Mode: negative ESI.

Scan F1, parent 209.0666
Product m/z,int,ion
57.0345,16,C3H5O-
59.0138,24,C2H3O2-
71.0138,9,C3H3O2-
83.0138,5,C4H3O2-
85.0295,81,C4H5O2-
87.0087,24,C3H3O3-
89.0244,9,C3H5O3-
99.0087,5,C4H3O3-
101.0246,9,C4H5O3-
111.0086,6,C5H3O3- (C2H10O4 lost)
129.0195,44,C5H5O4- (C2H8O3 lost)
141.0194,6,C6H5O4- (CH8O3 lost)
159.0298,9,C6H7O5- (CH6O2 lost)
191.0561,5,C7H11O6- (H2O lost)
209.0668,100,C7H13O7- precursor
Assignment: Ion C7H13O7-, likely [M-H]- of C7H14O7; structure open. (p = 0.99). Energy setting: 27.5.
Possible structures for C7H14O7 [M-H]- (probability): 2,4,5,6-tetrahydroxy-3-methoxyhexanoic acid, COC(C(O)C(=O)O)C(O)C(O)CO (in silico), p=0.12; COC(CO)C(O)C(O)C(O)C(=O)O (in silico), p=0.03; something else, p=0.85

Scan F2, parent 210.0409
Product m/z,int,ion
65.9985,1,C3NO-
66.0349,1,C4H4N-
68.0141,11,C3H2NO-
80.0140,1,C4H2NO-
85.0294,1,C4H5O2-
108.0458,1,C6H6NO-
122.0613,1,C7H8NO- (C2O4 lost)
124.0402,1,C6H6NO2- (C3H2O3 lost)
125.0242,2,C6H5O3- (C3H3NO2 lost)
166.0503,1,C8H8NO3- (CO2 lost)
210.0410,100,C9H8NO5- precursor
Assignment: Ion C9H8NO5-, likely [M-H]- of C9H9NO5; structure open. (p = 0.98). Energy setting: 27.5.

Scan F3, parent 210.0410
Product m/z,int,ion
66.0349,9,C4H4N-
94.0300,4,
104.0507,70,C7H6N-
108.0455,4,
120.0454,6,C7H6NO- (C2H2O4 lost)
122.0612,100,C7H8NO- (C2O4 lost)
124.0404,9,C6H6NO2- (C3H2O3 lost)
166.0510,58,C8H8NO3- (CO2 lost)
195.0258,5,
210.0420,5,C9H8NO5- precursor
Assignment: Ion C9H8NO5-, likely [M-H]- of C9H9NO5; structure open. (p = 0.99). Energy setting: 27.5.
Possible structures for C9H9NO5 [M-H]- (probability): O=CC(C(=O)O)=C1C=CNC(C(=O)O)C1, p=0.12; Betalamic acid, O=CC=C1C=C(C(=O)O)NC(C(=O)O)C1, p=0.11; O=C(O)C(=O)C=CC1=CNC(C(=O)O)C1, p=0.04; something else, p=0.73

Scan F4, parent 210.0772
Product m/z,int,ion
94.0297,24,C5H4NO-
124.0403,100,C6H6NO2- (C4H6O2 lost)
210.0773,8,C10H12NO4- precursor
Assignment: Composition C10H12NO4-; not identified further. (p = 1.00). Energy setting: 27.5.

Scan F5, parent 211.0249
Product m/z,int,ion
59.0139,7,C2H3O2-
95.0502,4,C6H7O-
96.9602,13,
99.0088,26,C4H3O3-
123.0452,19,C7H7O2- (C2O4 lost)
131.0713,2,
137.0247,4,C7H5O3- (C2H2O3 lost)
139.0401,20,C7H7O3- (C2O3 lost)
149.0246,5,C8H5O3- (CH2O3 lost)
151.0403,5,
167.0349,55,C8H7O4- (CO2 lost)
193.0504,5,
211.0254,100,C9H7O6- precursor
Assignment: Ion C9H7O6-, likely [M-H]- of C9H8O6; structure open. (p = 0.90). Energy setting: 27.5.
Possible structures for C9H8O6 [M-H]- (probability): O=C1OC(=O)C2C1CC1C(O)OC(=O)C12, p=0.11; 2-oxo-3-(3,4,5-trihydroxyphenyl)propanoic acid, O=C(O)C(=O)Cc1cc(O)c(O)c(O)c1, p=0.08; CC1OC(=O)C2OC3C(=O)OC(=O)C3C12, p=0.05; O=C(O)C1CC2OC1C1C(=O)OC(=O)C21, p=0.04; something else, p=0.72

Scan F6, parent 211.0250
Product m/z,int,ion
59.0140,6,C2H3O2-
76.9869,3,
108.0218,36,C6H4O2-•
123.0452,26,C7H7O2- (C2O4 lost)
152.0116,100,C7H4O4-•
167.0351,17,C8H7O4- (CO2 lost)
196.0015,8,
211.0251,54,C9H7O6- precursor
Assignment: Ion C9H7O6-, likely [M-H]- of C9H8O6; structure open. (p = 0.99). Energy setting: 27.5.
Possible structures for C9H8O6 [M-H]- (probability): 5-Carboxyvanillic acid, COc1cc(C(=O)O)cc(C(=O)O)c1O, p=0.25; something else, p=0.75

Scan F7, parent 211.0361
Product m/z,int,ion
70.0299,13,C3H4NO-
95.0249,8,C4H3N2O-
96.0090,100,C4H2NO2-
114.0196,31,C4H4NO3- (C4H3NO2 lost)
123.0454,5,C7H7O2- (CN2O3 lost)
123.0564,22,C6H7N2O- (C2O4 lost)
124.0404,5,C6H6NO2- (C2HNO3 lost)
125.0356,21,C5H5N2O2- (C3H2O3 lost)
149.0357,21,C7H5N2O2- (CH2O3 lost)
167.0461,4,C7H7N2O3- (CO2 lost)
Assignment: Ion C8H7N2O5-, likely [M-H]- of C8H8N2O5; structure open. Likely class: Carboxylic acids and derivatives. (p = 0.88). Energy setting: 27.5.

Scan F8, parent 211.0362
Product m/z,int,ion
59.0138,8,C2H3O2-
70.0298,15,C3H4NO-
95.0251,8,C4H3N2O-
96.0091,100,C4H2NO2-
114.0195,24,C4H4NO3- (C4H3NO2 lost)
121.0408,5,C6H5N2O- (C2H2O4 lost)
123.0452,15,C7H7O2- (CN2O3 lost)
123.0564,19,C6H7N2O- (C2O4 lost)
124.0403,5,C6H6NO2- (C2HNO3 lost)
125.0355,15,C5H5N2O2- (C3H2O3 lost)
148.0168,5,
149.0356,19,C7H5N2O2- (CH2O3 lost)
153.0556,6,
163.0402,8,
181.0504,10,
196.0375,4,
211.0383,3,C8H7N2O5- precursor
Assignment: Composition C8H7N2O5-; not identified further. Likely class: Carboxylic acids and derivatives. (p = 0.99). Energy setting: 27.5.

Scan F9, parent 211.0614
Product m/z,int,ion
59.0139,4,C2H3O2-
72.9930,4,
123.0452,100,C7H7O2- (C3H4O3 lost)
181.0141,5,C8H5O5- (C2H6 lost)
196.0379,8,
211.0612,12,C10H11O5- precursor
Assignment: Ion C10H11O5-, likely [M-H]- of C10H12O5; structure open. (p = 0.95). Energy setting: 27.5.

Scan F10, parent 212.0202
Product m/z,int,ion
123.0088,6,
153.0068,100,
168.0302,16,C7H6NO4- (CO2 lost)
212.0201,27,C8H6NO6- precursor
Assignment: Ion C8H6NO6-, likely [M-H]- of C8H7NO6; structure open. Likely class: Benzene and substituted derivatives. (p = 0.95). Energy setting: 27.5.
Possible structures for C8H7NO6 [M-H]- (probability): 4-hydroxy-3-methoxy-5-nitrobenzoic acid, COc1cc(C(=O)O)cc([N+](=O)[O-])c1O, p=0.28; 4-hydroxy-5-methoxy-2-nitrobenzoic acid, COc1cc(C(=O)O)c([N+](=O)[O-])cc1O, p=0.03; COc1cc(C(=O)O)c(O)cc1[N+](=O)[O-] (in silico), p=0.03; something else, p=0.66

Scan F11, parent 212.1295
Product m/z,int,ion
58.0298,84,C2H4NO-
97.0659,5,C6H9O-
124.0489,4,
151.1128,36,C10H15O- (CH3NO2 lost)
168.1394,100,C10H18NO- (CO2 lost)
212.1295,99,C11H18NO3- precursor
Assignment: Tentative composition C11H18NO3-. (p = 0.87). Energy setting: 27.5.

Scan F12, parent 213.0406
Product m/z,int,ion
81.0347,1,
96.9693,1,
99.0087,7,C4H3O3-
111.0447,4,C6H7O2-
112.0166,6,C5H4O3-•
113.0245,8,C5H5O3-
125.0612,1,
144.0065,1,
151.0400,17,C8H7O3- (CH2O3 lost)
155.0350,26,C7H7O4- (C2H2O2 lost)
167.0349,10,C8H7O4- (CH2O2 lost)
169.0506,9,C8H9O4- (CO2 lost)
183.0295,4,C8H7O5- (CH2O lost)
185.0087,1,
185.0455,2,C8H9O5- (CO lost)
195.0304,3,C9H7O5- (H2O lost)
213.0406,100,C9H9O6- precursor
Assignment: Composition C9H9O6-; not identified further. (p = 1.00). Energy setting: 27.5.

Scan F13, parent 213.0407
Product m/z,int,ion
93.0344,1,
99.0087,5,C4H3O3-
111.0450,2,C6H7O2-
112.0167,6,C5H4O3-•
113.0245,5,C5H5O3-
144.0061,1,
151.0402,12,C8H7O3- (CH2O3 lost)
155.0350,23,C7H7O4- (C2H2O2 lost)
167.0352,12,C8H7O4- (CH2O2 lost)
169.0505,8,C8H9O4- (CO2 lost)
183.0298,3,C8H7O5- (CH2O lost)
185.0090,3,C7H5O6- (C2H4 lost)
185.0460,1,C8H9O5- (CO lost)
195.0304,4,C9H7O5- (H2O lost)
213.0407,100,C9H9O6- precursor
Assignment: Composition C9H9O6-; not identified further. (p = 1.00). Energy setting: 27.5.

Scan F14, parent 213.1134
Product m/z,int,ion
151.1127,11,C10H15O- (CH2O3 lost)
169.1234,100,C10H17O2- (CO2 lost)
213.1134,18,C11H17O4- precursor
Assignment: Ion C11H17O4-, likely [M-H]- of C11H18O4; structure open. (p = 1.00). Energy setting: 27.5.

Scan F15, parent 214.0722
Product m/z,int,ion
96.0089,11,C4H2NO2-
109.0169,100,C5H3NO2-•
114.0197,16,C4H4NO3-
116.0719,20,C5H10NO2- (C4H2O3 lost)
126.0923,14,C7H12NO- (C2O4 lost)
128.0713,8,C6H10NO2- (C3H2O3 lost)
142.0872,5,C7H12NO2- (C2O3 lost)
152.0717,22,C8H10NO2- (CH2O3 lost)
154.0510,4,C7H8NO3- (C2H4O2 lost)
170.0830,8,C8H12NO3- (CO2 lost)
186.0564,3,
196.0617,56,C9H10NO4- (H2O lost)
214.0724,5,C9H12NO5- precursor
Assignment: Ion C9H12NO5-, likely [M-H]- of C9H13NO5; structure open. Likely class: Carboxylic acids and derivatives. (p = 0.99). Energy setting: 27.5.
Possible structures for C9H13NO5 [M-H]- (probability): CC(C)C(C(=O)O)N1C(=O)CC(O)C1=O (in silico), p=0.13; 2-[[(Z)-3-carboxyprop-2-enoyl]amino]-3-methylbutanoic acid, CC(C)C(NC(=O)C=CC(=O)O)C(=O)O, p=0.04; something else, p=0.83

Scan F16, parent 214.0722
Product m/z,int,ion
96.0089,11,C4H2NO2-
109.0169,100,C5H3NO2-•
114.0197,16,C4H4NO3-
116.0719,20,C5H10NO2- (C4H2O3 lost)
126.0923,14,C7H12NO- (C2O4 lost)
128.0713,8,C6H10NO2- (C3H2O3 lost)
142.0872,5,C7H12NO2- (C2O3 lost)
152.0717,22,C8H10NO2- (CH2O3 lost)
154.0510,4,C7H8NO3- (C2H4O2 lost)
170.0830,8,C8H12NO3- (CO2 lost)
186.0564,3,
196.0617,56,C9H10NO4- (H2O lost)
214.0724,5,C9H12NO5- precursor
Assignment: Ion C9H12NO5-, likely [M-H]- of C9H13NO5; structure open. Likely class: Carboxylic acids and derivatives. (p = 0.99). Energy setting: 27.5.
Possible structures for C9H13NO5 [M-H]- (probability): CC(C)C(C(=O)O)N1C(=O)CC(O)C1=O (in silico), p=0.13; 2-[[(Z)-3-carboxyprop-2-enoyl]amino]-3-methylbutanoic acid, CC(C)C(NC(=O)C=CC(=O)O)C(=O)O, p=0.04; something else, p=0.83

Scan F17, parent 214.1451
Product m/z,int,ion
140.1161,1,
153.1285,35,C10H17O- (CH3NO2 lost)
170.1551,3,C10H20NO- (CO2 lost)
196.1347,5,C11H18NO2- (H2O lost)
197.1185,42,C11H17O3- (NH3 lost)
214.1451,100,C11H20NO3- precursor
Assignment: Ion C11H20NO3-, likely [M-H]- of C11H21NO3; structure open. (p = 1.00). Energy setting: 27.5.
Possible structures for C11H21NO3 [M-H]- (probability): 11-amino-11-oxoundecanoic acid, NC(=O)CCCCCCCCCC(=O)O (in silico), p=0.15; something else, p=0.85

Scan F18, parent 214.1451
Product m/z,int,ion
130.0870,2,C6H12NO2- (C5H8O lost)
153.1285,32,C10H17O- (CH3NO2 lost)
170.1555,1,
196.1343,5,C11H18NO2- (H2O lost)
197.1186,40,C11H17O3- (NH3 lost)
214.1451,100,C11H20NO3- precursor
Assignment: Ion C11H20NO3-, likely [M-H]- of C11H21NO3; structure open. Likely class: Fatty Acyls. (p = 1.00). Energy setting: 27.5.
Possible structures for C11H21NO3 [M-H]- (probability): 11-amino-11-oxoundecanoic acid, NC(=O)CCCCCCCCCC(=O)O (in silico), p=0.15; something else, p=0.85

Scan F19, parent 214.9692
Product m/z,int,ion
79.9573,21,
80.9651,72,HO3S-
87.0087,30,C3H3O3-
126.9529,51,CH3O3S2- (C3H4O3 lost)
152.9685,19,C3H5O3S2- (CH2O3 lost)
196.9585,40,C4H5O5S2- (H2O lost)
214.9691,100,C4H7O6S2- precursor
Assignment: Composition C4H7O6S2-; not identified further. (p = 1.00). Energy setting: 27.5.

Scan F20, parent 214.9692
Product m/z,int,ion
79.9572,22,
80.9651,79,HO3S-
87.0087,31,C3H3O3-
126.9529,51,CH3O3S2- (C3H4O3 lost)
135.0303,3,C4H7O5- (OS2 lost)
152.9686,20,C3H5O3S2- (CH2O3 lost)
196.9585,41,C4H5O5S2- (H2O lost)
214.9691,100,C4H7O6S2- precursor
Assignment: Composition C4H7O6S2-; not identified further. (p = 1.00). Energy setting: 27.5.

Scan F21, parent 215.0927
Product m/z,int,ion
80.9652,9,
125.0971,7,C8H13O- (C2H2O4 lost)
126.9529,6,
127.1131,4,C8H15O- (C2O4 lost)
143.1076,7,C8H15O2- (C2O3 lost)
171.1028,100,C9H15O3- (CO2 lost)
196.9590,5,
215.0928,65,C10H15O5- precursor
Assignment: Ion C10H15O5-, likely [M-H]- of C10H16O5; structure open. (p = 0.97). Energy setting: 27.5.

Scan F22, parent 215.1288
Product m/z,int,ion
87.0087,100,C3H3O3-
127.1128,10,C8H15O- (C3H4O3 lost)
153.1285,3,
197.1185,3,
215.1287,5,C11H19O4- precursor
Assignment: Composition C11H19O4-; not identified further. (p = 1.00). Energy setting: 27.5.

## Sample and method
Organism listed for the study: Coptis chinensis
Instrument: Q Exactive
Title: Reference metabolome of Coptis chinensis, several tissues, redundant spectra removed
